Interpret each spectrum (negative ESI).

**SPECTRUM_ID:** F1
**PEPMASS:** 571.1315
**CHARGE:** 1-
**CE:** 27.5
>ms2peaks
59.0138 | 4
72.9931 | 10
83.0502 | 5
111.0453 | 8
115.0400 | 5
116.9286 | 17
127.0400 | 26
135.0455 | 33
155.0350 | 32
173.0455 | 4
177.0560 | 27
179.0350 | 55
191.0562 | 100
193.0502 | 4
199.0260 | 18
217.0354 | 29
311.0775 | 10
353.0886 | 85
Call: Composition C24H27O16-; not identified further.
Peak assignments: 353.0886: C16H17O9-; 311.0775: C14H15O8-; 217.0354: C8H9O7-; 193.0502: C10H9O4-; 191.0562: C7H11O6-; 179.0350: C9H7O4-; 177.0560: C10H9O3-; 173.0455: C7H9O5-; 155.0350: C7H7O4-; 135.0455: C8H7O2-; 127.0400: C6H7O3-; 115.0400: C5H7O3-; 111.0453: C6H7O2-; 83.0502: C5H7O-; 72.9931: C2HO3-

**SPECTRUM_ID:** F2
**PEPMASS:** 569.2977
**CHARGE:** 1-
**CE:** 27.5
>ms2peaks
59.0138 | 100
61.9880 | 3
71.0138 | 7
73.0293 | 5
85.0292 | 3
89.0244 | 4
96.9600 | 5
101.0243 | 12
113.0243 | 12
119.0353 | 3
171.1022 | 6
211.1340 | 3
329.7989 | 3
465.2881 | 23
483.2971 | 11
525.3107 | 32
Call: Level 2: C29H46O11 | [M-H]- | C1CC(O)C(C)(C)C2CC(OC3OC(CO)C(O)C(O)C3O)C(=C)C(CCC(C)=CCOC(=O)CC(=O)O)C12C No standard was run, so an isomer is possible. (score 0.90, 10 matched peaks).
Peak assignments: 483.2971: C26H43O8- (C3H2O3 lost); 465.2881: C26H41O7-; 119.0353: C4H7O4-; 113.0243: C5H5O3-; 101.0243: C4H5O3-; 89.0244: C3H5O3-; 85.0292: C4H5O2-; 73.0293: C3H5O2-; 71.0138: C3H3O2-; 59.0138: C2H3O2-

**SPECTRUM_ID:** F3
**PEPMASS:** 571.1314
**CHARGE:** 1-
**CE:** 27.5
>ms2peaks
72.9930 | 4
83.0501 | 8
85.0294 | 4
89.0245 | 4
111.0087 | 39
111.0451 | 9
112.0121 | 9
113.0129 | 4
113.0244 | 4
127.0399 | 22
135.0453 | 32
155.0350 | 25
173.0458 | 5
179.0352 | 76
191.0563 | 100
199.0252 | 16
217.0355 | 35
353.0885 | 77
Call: Composition C24H27O16-; not identified further.
Peak assignments: 353.0885: C16H17O9-; 217.0355: C8H9O7-; 199.0252: C8H7O6-; 191.0563: C7H11O6-; 179.0352: C9H7O4-; 173.0458: C7H9O5-; 155.0350: C7H7O4-; 135.0453: C8H7O2-; 127.0399: C6H7O3-; 113.0244: C5H5O3-; 111.0451: C6H7O2-; 111.0087: C5H3O3-; 89.0245: C3H5O3-; 83.0501: C5H7O-; 72.9930: C2HO3-

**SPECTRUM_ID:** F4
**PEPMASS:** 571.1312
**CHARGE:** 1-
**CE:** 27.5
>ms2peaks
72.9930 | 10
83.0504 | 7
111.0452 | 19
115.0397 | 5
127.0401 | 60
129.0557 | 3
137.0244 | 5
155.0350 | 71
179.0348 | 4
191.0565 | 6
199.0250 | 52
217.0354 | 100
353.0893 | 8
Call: Best ion formula, uncertain: C24H27O16-.
Peak assignments: 353.0893: C16H17O9-; 217.0354: C8H9O7-; 199.0250: C8H7O6-; 191.0565: C7H11O6-; 179.0348: C9H7O4-; 155.0350: C7H7O4-; 137.0244: C7H5O3-; 127.0401: C6H7O3-; 115.0397: C5H7O3-; 111.0452: C6H7O2-; 83.0504: C5H7O-; 72.9930: C2HO3-

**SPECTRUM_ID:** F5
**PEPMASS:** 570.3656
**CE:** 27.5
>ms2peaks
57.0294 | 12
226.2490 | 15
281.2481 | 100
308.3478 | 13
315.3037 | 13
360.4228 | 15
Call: Not annotated.

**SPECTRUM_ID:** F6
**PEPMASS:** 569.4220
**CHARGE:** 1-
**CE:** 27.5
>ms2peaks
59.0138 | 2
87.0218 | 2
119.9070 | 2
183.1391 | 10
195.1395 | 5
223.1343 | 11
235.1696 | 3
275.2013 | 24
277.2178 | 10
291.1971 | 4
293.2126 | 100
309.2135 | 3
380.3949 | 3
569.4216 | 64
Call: Best ion formula, uncertain: C36H57O5-.
Peak assignments: 569.4216: C36H57O5- precursor; 293.2126: C18H29O3-; 291.1971: C18H27O3-; 277.2178: C18H29O2-; 275.2013: C18H27O2-; 223.1343: C13H19O3-; 195.1395: C12H19O2-; 183.1391: C11H19O2-

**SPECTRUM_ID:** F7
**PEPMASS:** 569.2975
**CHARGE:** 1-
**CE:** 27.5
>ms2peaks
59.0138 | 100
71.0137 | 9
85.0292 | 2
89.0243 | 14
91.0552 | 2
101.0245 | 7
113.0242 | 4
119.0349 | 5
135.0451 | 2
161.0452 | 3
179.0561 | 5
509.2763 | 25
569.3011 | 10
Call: Level 3: C29H46O11 | [M-H]- | C=C1C(OC2OC(CO)C(O)C(O)C2O)CC2C(C)(C)C(O)CCC2(C)C1CCC(C)=CCOC(=O)CC(=O)O or isomer. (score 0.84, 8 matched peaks).
Peak assignments: 569.3011: C29H45O11- precursor; 161.0452: C6H9O5-; 119.0349: C4H7O4-; 113.0242: C5H5O3-; 101.0245: C4H5O3-; 89.0243: C3H5O3-; 85.0292: C4H5O2-; 71.0137: C3H3O2-; 59.0138: C2H3O2-

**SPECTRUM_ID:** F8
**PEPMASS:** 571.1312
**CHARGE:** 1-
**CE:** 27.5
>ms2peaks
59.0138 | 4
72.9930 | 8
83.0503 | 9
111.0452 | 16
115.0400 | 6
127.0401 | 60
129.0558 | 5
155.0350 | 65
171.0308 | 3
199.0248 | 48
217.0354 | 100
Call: Best ion formula, uncertain: C24H27O16-.
Peak assignments: 217.0354: C8H9O7-; 199.0248: C8H7O6-; 155.0350: C7H7O4-; 129.0558: C6H9O3-; 127.0401: C6H7O3-; 115.0400: C5H7O3-; 111.0452: C6H7O2-; 83.0503: C5H7O-; 72.9930: C2HO3-

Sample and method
Source given for the study: Coptis chinensis
Instrument: Q Exactive
Dataset: Reference metabolome of Coptis chinensis, several tissues, redundant spectra removed
